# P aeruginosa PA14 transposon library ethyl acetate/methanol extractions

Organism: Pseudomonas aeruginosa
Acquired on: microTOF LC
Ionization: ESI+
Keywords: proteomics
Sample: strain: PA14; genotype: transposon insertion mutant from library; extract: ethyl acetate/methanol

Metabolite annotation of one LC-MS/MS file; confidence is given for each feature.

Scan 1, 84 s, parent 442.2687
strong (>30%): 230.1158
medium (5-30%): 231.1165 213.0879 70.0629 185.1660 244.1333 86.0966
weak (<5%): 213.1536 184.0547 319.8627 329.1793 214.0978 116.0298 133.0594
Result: C20H36N5O6+; most likely C20H35N5O6 as [M+H]+. No structure assigned. (p = 0.93).
Candidates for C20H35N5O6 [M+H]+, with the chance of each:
- CCC(C)C(N)C(=O)NC(C(=O)N1CCCC1C(=O)NC(CC(N)=O)C(=O)O)C(C)C (in silico): 8%
- CC(C)CC(N)C(=O)NC(C(=O)N1CCCC1C(=O)NC(CC(N)=O)C(=O)O)C(C)C (in silico): 4%
- something else: 88%
Fragment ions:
- 213.0879: C9H13N2O4+
- 185.1660: C10H21N2O+
- 86.0966: C5H12N+

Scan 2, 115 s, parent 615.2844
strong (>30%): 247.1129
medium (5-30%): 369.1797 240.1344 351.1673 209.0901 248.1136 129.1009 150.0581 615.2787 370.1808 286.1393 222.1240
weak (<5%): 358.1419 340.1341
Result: C26H43N6O9S+; most likely C26H42N6O9S as [M+H]+. No structure assigned. (p = 0.97).
Candidates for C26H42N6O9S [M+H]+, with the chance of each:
- CSCCC(NC(=O)C1CCCN1C(=O)C(CCC(=O)O)NC(=O)C(CCCCN)NC(=O)C1CCC(=O)N1)C(=O)O (in silico): 22%
- something else: 78%
Fragment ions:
- 615.2787: precursor
- 240.1344: C11H18N3O3+
- 222.1240: C11H16N3O2+
- 150.0581: C5H12NO2S+

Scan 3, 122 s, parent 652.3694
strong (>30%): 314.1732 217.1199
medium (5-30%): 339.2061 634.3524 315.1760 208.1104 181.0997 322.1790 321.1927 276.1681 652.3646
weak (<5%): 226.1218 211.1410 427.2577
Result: C30H50N7O9+; most likely C30H49N7O9 as [M+H]+. No structure assigned. Class: Polypeptides. (p = 0.90).
Candidates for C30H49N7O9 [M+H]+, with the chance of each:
- CC(C)CC(NC(=O)C1CCCN1C(=O)C(N)CCC(N)=O)C(=O)N1CCCC1C(=O)N1CCCC1C(=O)NC(C(=O)O)C(C)O (in silico): 13%
- something else: 87%
Fragment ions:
- 652.3646: precursor
- 634.3524: C30H48N7O8+ (H2O lost)
- 226.1218: C15H16NO+
- 211.1410: C6H19N4O4+
- 181.0997: C14H13+

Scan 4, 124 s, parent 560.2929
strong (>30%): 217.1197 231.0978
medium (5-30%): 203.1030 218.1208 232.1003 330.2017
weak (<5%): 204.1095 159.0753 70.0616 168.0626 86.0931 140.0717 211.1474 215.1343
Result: C24H42N5O10+; most likely C24H41N5O10 as [M+H]+. No structure assigned. Class: Polypeptides. (p = 0.97).
Candidates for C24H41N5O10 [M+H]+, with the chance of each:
- CCC(C)C(NC(=O)C(CCC(=O)O)NC(=O)C(N)C(C)O)C(=O)N1CCCC1C(=O)NC(C(=O)O)C(C)O (in silico): 12%
- CC(C)CC(NC(=O)C(CCC(=O)O)NC(=O)C(N)C(C)O)C(=O)N1CCCC1C(=O)NC(C(=O)O)C(C)O (in silico): 7%
- something else: 81%
Fragment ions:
- 231.0978: C9H15N2O5+
- 204.1095: C6H14N5O3+
- 203.1030: C8H15N2O4+

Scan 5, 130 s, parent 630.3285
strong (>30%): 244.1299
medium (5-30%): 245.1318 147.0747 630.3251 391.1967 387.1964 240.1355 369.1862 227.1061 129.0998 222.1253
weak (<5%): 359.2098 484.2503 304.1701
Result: C30H44N7O8+; most likely C30H43N7O8 as [M+H]+. No structure assigned. (p = 0.95).
Candidates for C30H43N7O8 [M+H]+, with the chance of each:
- NCCCCC(NC(=O)C1CCC(=O)N1)C(=O)NC(Cc1ccccc1)C(=O)N1CCCC1C(=O)NC(CCC(N)=O)C(=O)O (in silico): 23%
- something else: 77%
Fragment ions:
- 630.3251: precursor
- 369.1862: C15H25N6O5+

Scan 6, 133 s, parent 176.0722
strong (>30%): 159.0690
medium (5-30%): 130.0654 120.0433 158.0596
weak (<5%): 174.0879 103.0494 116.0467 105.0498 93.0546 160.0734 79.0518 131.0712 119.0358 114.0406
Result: C10H10NO2+; most likely C10H9NO2 as [M+H]+. No structure assigned. (p = 0.95).
Candidates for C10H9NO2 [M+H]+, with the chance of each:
- Cc1cc(O)c2ccccc2[n+]1[O-] (in silico): 17%
- something else: 83%
Fragment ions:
- 158.0596: C10H8NO+ (H2O lost)
- 130.0654: C9H8N+ (CH2O2 lost)
- 120.0433: C7H6NO+ (C3H4O lost)

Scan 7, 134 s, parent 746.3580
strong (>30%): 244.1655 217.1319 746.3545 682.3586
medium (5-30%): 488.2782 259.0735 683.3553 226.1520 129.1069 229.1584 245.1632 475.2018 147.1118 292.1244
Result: C35H52N7O9S+; most likely C35H51N7O9S as [M+H]+. No structure assigned. Class: Polypeptides. (p = 0.91).
Candidates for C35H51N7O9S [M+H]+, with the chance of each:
- CS(=O)CCC(NC(=O)C1CCC(=O)N1)C(=O)N1CCCC1C(=O)NC(Cc1ccccc1)C(=O)N1CCCC1C(=O)NC(CCCCN)C(=O)O (in silico): 20%
- something else: 80%
Fragment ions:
- 746.3545: precursor
- 244.1655: C11H22N3O3+
- 229.1584: C16H21O+
- 226.1520: C6H20N5O4+
- 147.1118: C6H15N2O2+

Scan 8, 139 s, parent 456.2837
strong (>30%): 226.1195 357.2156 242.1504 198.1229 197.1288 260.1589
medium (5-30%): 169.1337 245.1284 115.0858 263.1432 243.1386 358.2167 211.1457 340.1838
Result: C21H38N5O6+; most likely C21H37N5O6 as [M+H]+. No structure assigned. (p = 0.95).
Candidates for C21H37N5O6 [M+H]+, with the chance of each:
- CC(C)CC(NC(=O)C(CCC(N)=O)NC(=O)C1CCCN1C(=O)C(N)C(C)C)C(=O)O (in silico): 15%
- CCC(C)C(NC(=O)C(CCC(N)=O)NC(=O)C1CCCN1C(=O)C(N)C(C)C)C(=O)O (in silico): 5%
- something else: 80%
Fragment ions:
- 340.1838: C16H26N3O5+ (C5H12N2O lost)
- 260.1589: C11H22N3O4+ (C10H16N2O2 lost)
- 245.1284: C14H17N2O2+
- 243.1386: C16H19O2+
- 242.1504: C11H20N3O3+
- 226.1195: C10H16N3O3+
- 198.1229: C9H16N3O2+
- 197.1288: C10H17N2O2+
- 169.1337: C9H17N2O+
- 115.0858: C5H11N2O+

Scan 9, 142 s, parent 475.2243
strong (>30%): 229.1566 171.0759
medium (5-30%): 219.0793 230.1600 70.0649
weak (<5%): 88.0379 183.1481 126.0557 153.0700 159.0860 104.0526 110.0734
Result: The ion is C20H35N4O7S+. (p = 1.00).
Fragment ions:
- 171.0759: C7H11N2O3+
- 70.0649: C4H8N+

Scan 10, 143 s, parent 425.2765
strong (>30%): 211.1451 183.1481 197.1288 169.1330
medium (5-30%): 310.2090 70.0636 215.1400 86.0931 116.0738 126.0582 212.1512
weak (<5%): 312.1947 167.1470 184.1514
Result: C21H37N4O5+; most likely C21H36N4O5 as [M+H]+. No structure assigned. (p = 0.97).
Candidates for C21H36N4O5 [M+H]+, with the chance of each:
- CC(C)CC(N)C(=O)N1CCCC1C(=O)NC(C(=O)N1CCCC1C(=O)O)C(C)C (in silico): 14%
- CCC(C)C(N)C(=O)N1CCCC1C(=O)NC(C(=O)N1CCCC1C(=O)O)C(C)C (in silico): 4%
- something else: 82%
Fragment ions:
- 310.2090: C16H28N3O3+ (C5H9NO2 lost)
- 215.1400: C10H19N2O3+
- 211.1451: C11H19N2O2+
- 197.1288: C10H17N2O2+
- 183.1481: C10H19N2O+
- 169.1330: C9H17N2O+
- 70.0636: C4H8N+

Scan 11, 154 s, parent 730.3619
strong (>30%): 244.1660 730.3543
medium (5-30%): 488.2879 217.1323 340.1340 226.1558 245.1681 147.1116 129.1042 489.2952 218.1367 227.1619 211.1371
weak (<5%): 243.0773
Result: C35H52N7O8S+; most likely C35H51N7O8S as [M+H]+. No structure assigned. (p = 0.90).
Candidates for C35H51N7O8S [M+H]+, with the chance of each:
- CSCCC(NC(=O)C1CCC(=O)N1)C(=O)N1CCCC1C(=O)NC(Cc1ccccc1)C(=O)N1CCCC1C(=O)NC(CCCCN)C(=O)O (in silico): 23%
- something else: 77%
Fragment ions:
- 730.3543: precursor
- 244.1660: C11H22N3O3+
- 226.1558: C11H20N3O2+
- 217.1323: C13H17N2O+

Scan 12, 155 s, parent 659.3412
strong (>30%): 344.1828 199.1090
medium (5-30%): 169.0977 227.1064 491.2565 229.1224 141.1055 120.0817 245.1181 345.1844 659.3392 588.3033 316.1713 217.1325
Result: C32H47N6O9+; most likely C32H46N6O9 as [M+H]+. No structure assigned. (p = 0.95).
Candidates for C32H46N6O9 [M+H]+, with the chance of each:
- CC(N)C(=O)N1CCCC1C(=O)NC(Cc1ccccc1)C(=O)N1CCCC1C(=O)NC(CCC(=O)O)C(=O)NC(C(=O)O)C(C)C (in silico): 23%
- something else: 77%
Fragment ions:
- 659.3392: precursor
- 588.3033: C29H42N5O8+ (C3H5NO lost)
- 229.1224: C15H17O2+
- 217.1325: C13H17N2O+
- 199.1090: C9H15N2O3+
- 169.0977: C8H13N2O2+
- 120.0817: C8H10N+

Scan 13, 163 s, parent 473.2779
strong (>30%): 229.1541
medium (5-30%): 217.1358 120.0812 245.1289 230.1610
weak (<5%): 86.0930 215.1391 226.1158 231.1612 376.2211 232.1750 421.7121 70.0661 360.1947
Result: The ion is C25H37N4O5+. (p = 1.00).
Fragment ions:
- 245.1289: C14H17N2O2+
- 229.1541: C11H21N2O3+
- 217.1358: C13H17N2O+
- 120.0812: C8H10N+

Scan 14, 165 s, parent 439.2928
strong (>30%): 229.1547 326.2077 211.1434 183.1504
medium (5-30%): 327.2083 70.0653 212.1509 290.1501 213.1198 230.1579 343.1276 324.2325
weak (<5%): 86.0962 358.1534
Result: C22H39N4O5+; most likely C22H38N4O5 as [M+H]+. No structure assigned. (p = 0.94).
Candidates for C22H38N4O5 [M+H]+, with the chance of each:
- CC(C)CC(N)C(=O)N1CCCC1C(=O)N1CCCC1C(=O)NC(CC(C)C)C(=O)O: 9%
- CCC(C)C(N)C(=O)N1CCCC1C(=O)N1CCCC1C(=O)NC(CC(C)C)C(=O)O (in silico): 7%
- CCC(C)C(NC(=O)C1CCCN1C(=O)C1CCCN1C(=O)C(N)CC(C)C)C(=O)O (in silico): 4%
- CCC(C)C(N)C(=O)N1CCCC1C(=O)N1CCCC1C(=O)NC(C(=O)O)C(C)CC (in silico): 4%
- something else: 76%
Fragment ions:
- 229.1547: C11H21N2O3+
- 213.1198: C5H17N4O5+
- 211.1434: C11H19N2O2+
- 183.1504: C10H19N2O+
- 86.0962: C5H12N+
- 70.0653: C4H8N+

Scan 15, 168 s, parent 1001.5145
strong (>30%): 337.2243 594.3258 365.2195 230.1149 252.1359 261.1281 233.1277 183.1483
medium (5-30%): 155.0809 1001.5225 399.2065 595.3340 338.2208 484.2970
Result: C50H69N10O12+; most likely C50H68N10O12 as [M+H]+. No structure assigned. (p = 0.95).
Candidates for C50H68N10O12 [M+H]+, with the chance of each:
- CCC(C)C(NC(=O)C1CCCN1C(=O)CNC(=O)C1CCCN1C(=O)C(Cc1ccccc1)NC(=O)C1CCCN1C(=O)C(N)Cc1ccc(O)cc1)C(=O)N1CCCC1C(=O)NC(CC(N)=O)C(=O)O: 48%
- something else: 52%
Fragment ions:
- 183.1483: C10H19N2O+
- 155.0809: C7H11N2O2+

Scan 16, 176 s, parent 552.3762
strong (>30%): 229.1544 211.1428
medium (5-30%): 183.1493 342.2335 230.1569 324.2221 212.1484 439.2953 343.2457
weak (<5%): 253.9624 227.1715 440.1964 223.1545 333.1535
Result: C28H50N5O6+; most likely C28H49N5O6 as [M+H]+. No structure assigned. (p = 0.94).
Candidates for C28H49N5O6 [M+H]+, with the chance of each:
- CC(C)CC(N)C(=O)N1CCCC1C(=O)NC(CC(C)C)C(=O)N1CCCC1C(=O)NC(CC(C)C)C(=O)O: 33%
- CCC(C)C(N)C(=O)N1CCCC1C(=O)NC(C(=O)N1CCCC1C(=O)NC(C(=O)O)C(C)CC)C(C)CC (in silico): 10%
- something else: 57%
Fragment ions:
- 342.2335: C12H32N5O6+
- 324.2221: C12H30N5O5+
- 229.1544: C11H21N2O3+
- 211.1428: C11H19N2O2+
- 183.1493: C10H19N2O+

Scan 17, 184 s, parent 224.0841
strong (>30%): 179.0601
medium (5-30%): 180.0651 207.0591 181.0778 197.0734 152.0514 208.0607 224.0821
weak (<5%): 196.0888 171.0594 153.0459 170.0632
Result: phenazine-1-carboxamide, NC(=O)c1cccc2nc3ccccc3nc12; C13H9N3O, [M+H]+. No standard was run. Class: Diazanaphthalenes. (p = 0.94).
Candidates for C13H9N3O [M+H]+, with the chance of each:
- phenazine-1-carboxamide, NC(=O)c1cccc2nc3ccccc3nc12: 94%
- something else: 6%
Fragment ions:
- 224.0821: precursor
- 196.0888: C12H10N3+ (CO lost)
- 181.0778: C12H9N2+ (HNCO lost)
- 179.0601: C12H7N2+ (CH3NO lost)

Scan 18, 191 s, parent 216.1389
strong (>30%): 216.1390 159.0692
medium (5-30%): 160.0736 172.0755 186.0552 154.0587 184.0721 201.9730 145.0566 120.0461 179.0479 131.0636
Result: The ion is C14H18NO+. (p = 0.99).
Candidates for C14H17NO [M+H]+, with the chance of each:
- Pseudane V, CCCCCc1cc(=O)c2ccccc2[nH]1: 14%
- something else: 86%
Fragment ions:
- 216.1390: precursor
- 172.0755: C11H10NO+ (C3H8 lost)
- 120.0461: C7H6NO+ (C7H12 lost)

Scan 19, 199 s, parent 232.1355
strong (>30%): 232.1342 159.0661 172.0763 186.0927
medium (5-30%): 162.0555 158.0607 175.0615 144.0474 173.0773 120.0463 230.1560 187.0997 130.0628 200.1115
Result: C14H18NO2+; most likely C14H17NO2 as [M+H]+. No structure assigned. (p = 0.96).
Candidates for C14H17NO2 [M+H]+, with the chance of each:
- 1-hydroxy-2-pentylquinolin-4-one, CCCCCc1cc(=O)c2ccccc2n1O: 50%
- something else: 50%
Fragment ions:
- 232.1342: precursor
- 186.0927: C12H12NO+ (C2H6O lost)
- 172.0763: C11H10NO+ (C3H8O lost)
- 162.0555: C9H8NO2+ (C5H10 lost)
- 158.0607: C10H8NO+ (C4H10O lost)

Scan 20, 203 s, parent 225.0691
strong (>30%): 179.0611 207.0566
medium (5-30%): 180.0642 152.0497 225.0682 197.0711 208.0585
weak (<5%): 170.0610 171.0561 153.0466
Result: phenazine-1-carboxylic acid, O=C(O)c1cccc2nc3ccccc3nc12; C13H8N2O2, [M+H]+. No standard was run. Class: Diazanaphthalenes. (p = 0.96).
Candidates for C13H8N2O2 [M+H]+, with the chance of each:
- phenazine-1-carboxylic acid, O=C(O)c1cccc2nc3ccccc3nc12: 96%
- something else: 4%
Fragment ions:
- 225.0682: precursor
- 207.0566: C13H7N2O+ (H2O lost)
- 197.0711: C12H9N2O+ (CO lost)
- 179.0611: C12H7N2+ (CH2O2 lost)
- 152.0497: C11H6N+ (C2H3NO2 lost)

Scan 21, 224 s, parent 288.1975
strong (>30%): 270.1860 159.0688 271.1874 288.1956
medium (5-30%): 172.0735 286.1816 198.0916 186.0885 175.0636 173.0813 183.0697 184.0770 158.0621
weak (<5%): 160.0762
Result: The ion is C18H26NO2+. (p = 1.00).
Fragment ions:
- 288.1956: precursor
- 270.1860: C18H24NO+ (H2O lost)
- 160.0762: C10H10NO+ (C8H16O lost)

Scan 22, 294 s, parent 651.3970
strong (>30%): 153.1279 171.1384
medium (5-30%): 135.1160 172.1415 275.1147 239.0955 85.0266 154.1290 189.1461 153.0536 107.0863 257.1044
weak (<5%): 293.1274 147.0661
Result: The ion is C32H59O13+. (p = 1.00).
Fragment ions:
- 275.1147: C12H19O7+
- 257.1044: C12H17O6+
- 171.1384: C10H19O2+
- 153.1279: C10H17O+
- 153.0536: C8H9O3+
- 147.0661: C6H11O4+
- 135.1160: C10H15+
- 107.0863: C8H11+
- 85.0266: C4H5O2+

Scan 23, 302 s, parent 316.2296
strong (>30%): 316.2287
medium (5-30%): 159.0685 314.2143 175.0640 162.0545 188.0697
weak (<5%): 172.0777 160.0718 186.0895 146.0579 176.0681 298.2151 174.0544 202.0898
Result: C20H30NO2+; most likely C20H29NO2 as [M+H]+. No structure assigned. Class: Quinolines and derivatives. (p = 0.98).
Candidates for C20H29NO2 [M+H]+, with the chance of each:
- 1-hydroxy-2-undecylquinolin-4-one, CCCCCCCCCCCc1cc(=O)c2ccccc2n1O: 46%
- 3-hydroxy-2-undecyl-1H-quinolin-4-one, CCCCCCCCCCCc1[nH]c2ccccc2c(=O)c1O: 6%
- 2-decyl-1-hydroxy-3-methylquinolin-4-one, CCCCCCCCCCc1c(C)c(=O)c2ccccc2n1O: 4%
- something else: 44%
Fragment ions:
- 316.2287: precursor
- 298.2151: C20H28NO+ (H2O lost)
- 188.0697: C11H10NO2+ (C9H20 lost)
- 186.0895: C12H12NO+ (C8H18O lost)
- 174.0544: C10H8NO2+ (C10H22 lost)
- 172.0777: C11H10NO+ (C9H20O lost)
- 162.0545: C9H8NO2+ (C11H22 lost)

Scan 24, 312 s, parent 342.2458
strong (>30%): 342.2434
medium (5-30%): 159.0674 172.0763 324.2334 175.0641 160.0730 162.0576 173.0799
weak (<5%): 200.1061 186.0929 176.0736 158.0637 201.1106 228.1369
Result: C22H32NO2+; most likely C22H31NO2 as [M+H]+. No structure assigned. (p = 0.94).
Fragment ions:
- 342.2434: precursor
- 324.2334: C22H30NO+ (H2O lost)
- 228.1369: C15H18NO+ (C7H14O lost)
- 200.1061: C13H14NO+ (C9H18O lost)
- 186.0929: C12H12NO+ (C10H20O lost)
- 172.0763: C11H10NO+ (C11H22O lost)

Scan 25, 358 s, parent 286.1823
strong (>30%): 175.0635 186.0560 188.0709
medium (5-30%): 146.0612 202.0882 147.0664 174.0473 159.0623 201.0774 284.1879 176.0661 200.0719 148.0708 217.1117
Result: C18H24NO2+; most likely C18H23NO2 as [M+H]+. No structure assigned. (p = 0.92).
Candidates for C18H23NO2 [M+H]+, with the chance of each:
- 1-hydroxy-2-(non-1-en-1-yl)quinolin-4-one, CCCCCCCC=Cc1cc(=O)c2ccccc2n1O: 30%
- CCCCCCCC=Cc1[nH]c2ccccc2c(=O)c1O (in silico): 12%
- something else: 58%
Fragment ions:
- 202.0882: C12H12NO2+ (C6H12 lost)
- 200.0719: C12H10NO2+ (C6H14 lost)
- 188.0709: C11H10NO2+ (C7H14 lost)
- 186.0560: C11H8NO2+ (C7H16 lost)
- 146.0612: C9H8NO+ (C9H16O lost)

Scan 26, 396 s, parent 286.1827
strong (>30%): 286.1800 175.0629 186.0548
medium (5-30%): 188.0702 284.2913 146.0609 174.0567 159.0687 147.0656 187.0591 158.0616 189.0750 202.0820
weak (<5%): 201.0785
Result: C18H24NO2+; most likely C18H23NO2 as [M+H]+. No structure assigned. (p = 0.91).
Candidates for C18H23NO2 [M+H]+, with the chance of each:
- 1-hydroxy-2-(non-1-en-1-yl)quinolin-4-one, CCCCCCCC=Cc1cc(=O)c2ccccc2n1O: 30%
- CCCCCCCC=Cc1[nH]c2ccccc2c(=O)c1O (in silico): 12%
- something else: 58%
Fragment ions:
- 286.1800: precursor
- 188.0702: C11H10NO2+ (C7H14 lost)
- 186.0548: C11H8NO2+ (C7H16 lost)
- 174.0567: C10H8NO2+ (C8H16 lost)
- 158.0616: C10H8NO+ (C8H16O lost)
- 146.0609: C9H8NO+ (C9H16O lost)

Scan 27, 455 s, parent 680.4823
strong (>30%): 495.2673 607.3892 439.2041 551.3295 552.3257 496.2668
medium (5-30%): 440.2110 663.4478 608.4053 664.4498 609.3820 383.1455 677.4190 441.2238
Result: The ion is C42H67NO4P+. (p = 0.94).
Fragment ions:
- 664.4498: C41H63NO4P+ (CH4 lost)
- 663.4478: C42H64O4P+ (NH3 lost)
- 607.3892: C38H56O4P+ (C4H11N lost)
- 552.3257: C33H47NO4P+ (C9H20 lost)
- 551.3295: C34H48O4P+ (C8H19N lost)
- 496.2668: C29H39NO4P+ (C13H28 lost)
- 495.2673: C30H40O4P+ (C12H27N lost)
- 441.2238: C26H34O4P+
- 439.2041: C26H32O4P+
